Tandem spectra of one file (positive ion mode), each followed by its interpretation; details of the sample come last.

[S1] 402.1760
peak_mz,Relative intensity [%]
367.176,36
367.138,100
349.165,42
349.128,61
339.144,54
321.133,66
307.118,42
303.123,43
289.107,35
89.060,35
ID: C18H28NO9+; most likely C18H24O9 as [M+NH4]+. No structure assigned. RT = 5.0 min.
Assigned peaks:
- m/z 89.060 C4H9O2+
- m/z 289.107 C16H17O5+ loss of C2H11NO4
- m/z 303.123 C17H19O5+ loss of CH9NO4
- m/z 307.118 C16H19O6+ loss of C2H9NO3
- m/z 321.133 C17H21O6+ loss of CH7NO3
- m/z 339.144 C17H23O7+ loss of CH5NO2
- m/z 349.128 C18H21O7+ loss of 2 H2O + NH3
- m/z 367.138 C18H23O8+ loss of H2O + NH3

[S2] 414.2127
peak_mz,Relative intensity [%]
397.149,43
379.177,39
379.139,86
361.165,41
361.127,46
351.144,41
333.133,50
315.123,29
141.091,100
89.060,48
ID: C20H32NO8+; most likely C20H28O8 as [M+NH4]+. No structure assigned. RT = 5.0 min.
Assigned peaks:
- m/z 89.060 C4H9O2+
- m/z 141.091 C8H13O2+
- m/z 315.123 C18H19O5+ loss of C2H13NO3
- m/z 333.133 C18H21O6+ loss of C2H11NO2
- m/z 351.144 C18H23O7+ loss of C2H9NO
- m/z 361.165 C20H25O6+ loss of 2 H2O + NH3

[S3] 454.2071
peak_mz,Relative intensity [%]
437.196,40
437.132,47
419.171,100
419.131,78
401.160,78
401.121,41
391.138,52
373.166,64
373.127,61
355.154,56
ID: C22H32NO9+; most likely C22H28O9 as [M+NH4]+. No structure assigned. RT = 4.8 min.
Assigned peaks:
- m/z 355.154 C21H23O5+ loss of CH9NO4
- m/z 373.166 C21H25O6+ loss of CH7NO3
- m/z 391.138 C20H23O8+ loss of C2H9NO
- m/z 401.160 C22H25O7+ loss of 2 H2O + NH3
- m/z 419.171 C22H27O8+ loss of H2O + NH3

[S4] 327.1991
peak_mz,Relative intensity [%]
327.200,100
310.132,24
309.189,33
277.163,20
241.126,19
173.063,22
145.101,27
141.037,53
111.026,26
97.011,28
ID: The ion is C18H31O3S+. RT = 4.9 min.
Assigned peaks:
- m/z 97.011 C5H5S+
- m/z 111.026 C6H7S+
- m/z 141.037 C7H9OS+ loss of C11H22O2
- m/z 173.063 C8H13O2S+ loss of C10H18O
- m/z 241.126 C13H21O2S+ loss of C5H10O
- m/z 277.163 C17H25OS+ loss of CH6O2
- m/z 309.189 C18H29O2S+ loss of H2O
- m/z 327.200 C18H31O3S+ (precursor)

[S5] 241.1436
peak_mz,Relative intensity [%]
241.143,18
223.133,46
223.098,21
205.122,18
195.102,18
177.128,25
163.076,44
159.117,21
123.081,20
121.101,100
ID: C13H21O4+; most likely C13H20O4 as [M+H]+. No structure assigned. RT = 5.1 min.
Assigned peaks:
- m/z 121.101 C9H13+ loss of C4H8O4
- m/z 123.081 C8H11O+ loss of C5H10O3
- m/z 159.117 C12H15+ loss of CH6O4
- m/z 163.076 C10H11O2+ loss of C3H10O2
- m/z 177.128 C12H17O+ loss of CH2O2 + H2O
- m/z 195.102 C11H15O3+ loss of C2H6O
- m/z 205.122 C13H17O2+ loss of 2 H2O
- m/z 223.133 C13H19O3+ loss of H2O
- m/z 241.143 C13H21O4+ (precursor)

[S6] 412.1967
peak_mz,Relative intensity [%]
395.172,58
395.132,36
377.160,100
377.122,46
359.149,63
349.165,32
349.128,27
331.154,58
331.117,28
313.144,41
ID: C20H30NO8+; most likely C20H26O8 as [M+NH4]+. No structure assigned. RT = 5.0 min.
Assigned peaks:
- m/z 313.144 C19H21O4+ loss of CH9NO4
- m/z 331.117 C18H19O6+ loss of C2H11NO2
- m/z 331.154 C19H23O5+ loss of CH7NO3
- m/z 349.128 C18H21O7+ loss of C2H9NO
- m/z 349.165 C19H25O6+ loss of CH5NO2
- m/z 359.149 C20H23O6+ loss of 2 H2O + NH3
- m/z 377.160 C20H25O7+ loss of H2O + NH3
- m/z 395.172 C20H27O8+ loss of NH3

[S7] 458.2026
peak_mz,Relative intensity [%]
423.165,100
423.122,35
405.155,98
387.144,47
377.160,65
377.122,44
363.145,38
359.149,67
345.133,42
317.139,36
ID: The ion is C21H32NO10+. RT = 4.8 min.
Assigned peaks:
- m/z 317.139 C18H21O5+ loss of C3H11NO5
- m/z 345.133 C19H21O6+ loss of C2H11NO4
- m/z 359.149 C20H23O6+ loss of CH9NO4
- m/z 363.145 C19H23O7+ loss of C2H9NO3
- m/z 377.160 C20H25O7+ loss of CH7NO3
- m/z 387.144 C21H23O7+ loss of H9NO3
- m/z 405.155 C21H25O8+ loss of 2 H2O + NH3
- m/z 423.165 C21H27O9+ loss of H2O + NH3

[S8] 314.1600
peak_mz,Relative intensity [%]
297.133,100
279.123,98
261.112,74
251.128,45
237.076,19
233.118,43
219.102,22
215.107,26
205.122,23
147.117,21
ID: Level 3: related to the [M+NH4]+ ion of Ambrosic acid, C=C(C(=O)O)C1CC2(C)C(=O)CCC23OC1CC3C, with +O2 (+31.9898 Da). Formula C15H20O6, [M+NH4]+. The link is tentative. RT = 5.1 min.
Assigned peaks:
- m/z 147.117 C11H15+ loss of C4H9NO6
- m/z 205.122 C13H17O2+ loss of C2H7NO4
- m/z 215.107 C14H15O2+ loss of CH9NO4
- m/z 219.102 C13H15O3+ loss of C2H9NO3
- m/z 233.118 C14H17O3+ loss of CH7NO3
- m/z 251.128 C14H19O4+ loss of CH5NO2
- m/z 261.112 C15H17O4+ loss of 2 H2O + NH3
- m/z 279.123 C15H19O5+ loss of H2O + NH3
- m/z 297.133 C15H21O6+ loss of NH3

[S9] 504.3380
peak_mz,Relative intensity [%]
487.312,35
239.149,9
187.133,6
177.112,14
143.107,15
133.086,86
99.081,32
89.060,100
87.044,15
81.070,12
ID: C22H50NO11+; most likely C22H46O11 as [M+NH4]+. No structure assigned. Class: Organooxygen compounds. RT = 4.9 min.
Assigned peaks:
- m/z 81.070 C6H9+
- m/z 87.044 C4H7O2+
- m/z 89.060 C4H9O2+
- m/z 99.081 C6H11O+
- m/z 143.107 C8H15O2+
- m/z 177.112 C8H17O4+
- m/z 187.133 C10H19O3+
- m/z 239.149 C10H23O6+
- m/z 487.312 C22H47O11+ loss of NH3

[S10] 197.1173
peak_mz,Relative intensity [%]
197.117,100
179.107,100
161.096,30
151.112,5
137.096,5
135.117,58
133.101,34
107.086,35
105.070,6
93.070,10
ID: C11H16O3, seen as [M+H]+. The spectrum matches Loliolide, CC1(C)CC(O)CC2(C)OC(=O)C=C12 (MSI level 2). RT = 4.9 min.
Assigned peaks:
- m/z 93.070 C7H9+ loss of C4H8O3
- m/z 105.070 C8H9+ loss of C3H8O3
- m/z 107.086 C8H11+ loss of C3H6O3
- m/z 135.117 C10H15+ loss of CH2O3
- m/z 137.096 C9H13O+ loss of C2H4O2
- m/z 151.112 C10H15O+ loss of CH2O2
- m/z 161.096 C11H13O+ loss of 2 H2O
- m/z 179.107 C11H15O2+ loss of H2O
- m/z 197.117 C11H17O3+ (precursor)

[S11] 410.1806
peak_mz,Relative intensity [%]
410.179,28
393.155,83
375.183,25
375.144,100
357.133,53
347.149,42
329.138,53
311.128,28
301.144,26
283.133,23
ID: The ion is C20H28NO8+. RT = 4.9 min.
Assigned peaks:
- m/z 283.133 C18H19O3+ loss of C2H9NO5
- m/z 301.144 C18H21O4+ loss of C2H7NO4
- m/z 311.128 C19H19O4+ loss of CH9NO4
- m/z 329.138 C19H21O5+ loss of CH7NO3
- m/z 347.149 C19H23O6+ loss of CH5NO2
- m/z 357.133 C20H21O6+ loss of 2 H2O + NH3
- m/z 375.144 C20H23O7+ loss of H2O + NH3
- m/z 393.155 C20H25O8+ loss of NH3
- m/z 410.179 C20H28NO8+ (precursor)

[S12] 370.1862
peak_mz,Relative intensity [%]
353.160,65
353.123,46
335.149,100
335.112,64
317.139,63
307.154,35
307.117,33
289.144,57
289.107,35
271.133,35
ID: C18H28NO7+; most likely C18H24O7 as [M+NH4]+. No structure assigned. RT = 4.9 min.
Assigned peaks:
- m/z 271.133 C17H19O3+ loss of CH9NO4
- m/z 289.107 C16H17O5+ loss of C2H11NO2
- m/z 289.144 C17H21O4+ loss of CH7NO3
- m/z 307.117 C16H19O6+ loss of C2H9NO
- m/z 307.154 C17H23O5+ loss of CH5NO2
- m/z 317.139 C18H21O5+ loss of 2 H2O + NH3
- m/z 335.149 C18H23O6+ loss of H2O + NH3
- m/z 353.160 C18H25O7+ loss of NH3

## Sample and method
Source given for the study: Ocean Environmental Samples
MS platform: Q Exactive
Study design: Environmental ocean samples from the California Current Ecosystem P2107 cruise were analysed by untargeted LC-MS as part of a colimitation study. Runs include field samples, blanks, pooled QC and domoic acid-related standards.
Method: Q Exactive
Dataset: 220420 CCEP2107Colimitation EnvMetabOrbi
